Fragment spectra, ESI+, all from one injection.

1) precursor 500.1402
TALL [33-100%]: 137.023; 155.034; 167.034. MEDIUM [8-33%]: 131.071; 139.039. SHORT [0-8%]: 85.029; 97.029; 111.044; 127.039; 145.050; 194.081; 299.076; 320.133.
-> C21H26NO13+; most likely C21H22O13 as [M+NH4]+. No structure assigned. Estimated probability 0.98. RT 3.6 min.
Peak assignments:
- m/z 85.029 C4H5O2+
- m/z 111.044 C6H7O2+
- m/z 131.071 C6H11O3+
- m/z 137.023 C7H5O3+
- m/z 139.039 C7H7O3+
- m/z 155.034 C7H7O4+
- m/z 167.034 C8H7O4+
- m/z 194.081 C10H12NO3+
Chance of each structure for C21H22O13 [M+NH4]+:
- O=C(O)Cc1c(O)cc(OC2OC(CO)C(O)C(O)C2O)cc1OC(=O)c1ccc(O)c(O)c1: 0.15
- O=C(O)Cc1c(O)cc(O)cc1OC1OC(COC(=O)c2ccc(O)c(O)c2)C(O)C(O)C1O (in silico): 0.04
- other: 0.81

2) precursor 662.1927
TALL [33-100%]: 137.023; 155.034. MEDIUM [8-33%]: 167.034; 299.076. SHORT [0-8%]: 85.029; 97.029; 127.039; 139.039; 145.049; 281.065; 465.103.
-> C27H36NO18+; most likely C27H32O18 as [M+NH4]+. No structure assigned. Estimated probability 0.99. RT 3.6 min.
Peak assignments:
- m/z 137.023 C7H5O3+
- m/z 139.039 C7H7O3+
- m/z 155.034 C7H7O4+
- m/z 167.034 C8H7O4+
- m/z 281.065 C13H13O7+
- m/z 299.076 C13H15O8+

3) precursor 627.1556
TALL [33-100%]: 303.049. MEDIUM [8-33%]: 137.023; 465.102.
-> [M+H]+ of C27H30O17: Quercetin 3-O-sophoroside, O=c1c(OC2OC(CO)C(O)C(O)C2OC2OC(CO)C(O)C(O)C2O)c(-c2ccc(O)c(O)c2)oc2cc(O)cc(O)c12, or an isomer much like it. Likely class: Flavonoids. Estimated probability 0.93. RT 3.7 min.
Peak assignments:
- m/z 137.023 C7H5O3+
- m/z 303.049 C15H11O7+
- m/z 465.102 C21H21O12+
Chance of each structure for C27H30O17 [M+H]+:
- q-Gal-glu, O=c1c(OC2OC(CO)C(O)C(O)C2O)c(-c2ccc(O)c(O)c2)oc2cc(OC3OC(CO)C(O)C(O)C3O)cc(O)c12: 0.24
- Quercetin 3-gentiobioside, O=c1c(OC2OC(COC3OC(CO)C(O)C(O)C3O)C(O)C(O)C2O)c(-c2ccc(O)c(O)c2)oc2cc(O)cc(O)c12: 0.07
- Quercetin 3-O-sophoroside, O=c1c(OC2OC(CO)C(O)C(O)C2OC2OC(CO)C(O)C(O)C2O)c(-c2ccc(O)c(O)c2)oc2cc(O)cc(O)c12: 0.07
- Quercetin-3,4'-O-di-beta-glucoside, O=c1c(OC2OC(CO)C(O)C(O)C2O)c(-c2ccc(OC3OC(CO)C(O)C(O)C3O)c(O)c2)oc2cc(O)cc(O)c12: 0.04
- Quercetin 3-beta-laminaribioside, O=c1c(OC2OC(CO)C(O)C(OC3OC(CO)C(O)C(O)C3O)C2O)c(-c2ccc(O)c(O)c2)oc2cc(O)cc(O)c12: 0.04
- other: 0.54

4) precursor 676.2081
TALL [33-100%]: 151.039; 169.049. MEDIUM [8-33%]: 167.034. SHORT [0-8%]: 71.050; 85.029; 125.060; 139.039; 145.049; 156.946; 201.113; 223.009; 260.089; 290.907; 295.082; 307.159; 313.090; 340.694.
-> C28H38NO18+; most likely C28H34O18 as [M+NH4]+. No structure assigned. Estimated probability 0.96. RT 3.7 min.
Peak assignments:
- m/z 125.060 C7H9O2+
- m/z 151.039 C8H7O3+
- m/z 167.034 C8H7O4+
- m/z 169.049 C8H9O4+
- m/z 201.113 C10H17O4+
- m/z 313.090 C14H17O8+

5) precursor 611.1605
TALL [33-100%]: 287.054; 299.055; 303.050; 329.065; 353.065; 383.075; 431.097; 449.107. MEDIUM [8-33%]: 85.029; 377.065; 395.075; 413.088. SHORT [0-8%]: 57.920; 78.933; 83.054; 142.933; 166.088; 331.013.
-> Composition C27H31O16+; not identified further. Estimated probability 1.00. RT 3.7 min.
Peak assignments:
- m/z 85.029 C4H5O2+
- m/z 287.054 C15H11O6+
- m/z 299.055 C16H11O6+
- m/z 303.050 C15H11O7+
- m/z 329.065 C17H13O7+
- m/z 331.013 C8H11O14+
- m/z 353.065 C19H13O7+
- m/z 383.075 C20H15O8+
- m/z 413.088 C21H17O9+
- m/z 431.097 C21H19O10+
- m/z 449.107 C21H21O11+

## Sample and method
Source: Aechmea nudicaulis
Acquired on: Orbitrap Fusion
Run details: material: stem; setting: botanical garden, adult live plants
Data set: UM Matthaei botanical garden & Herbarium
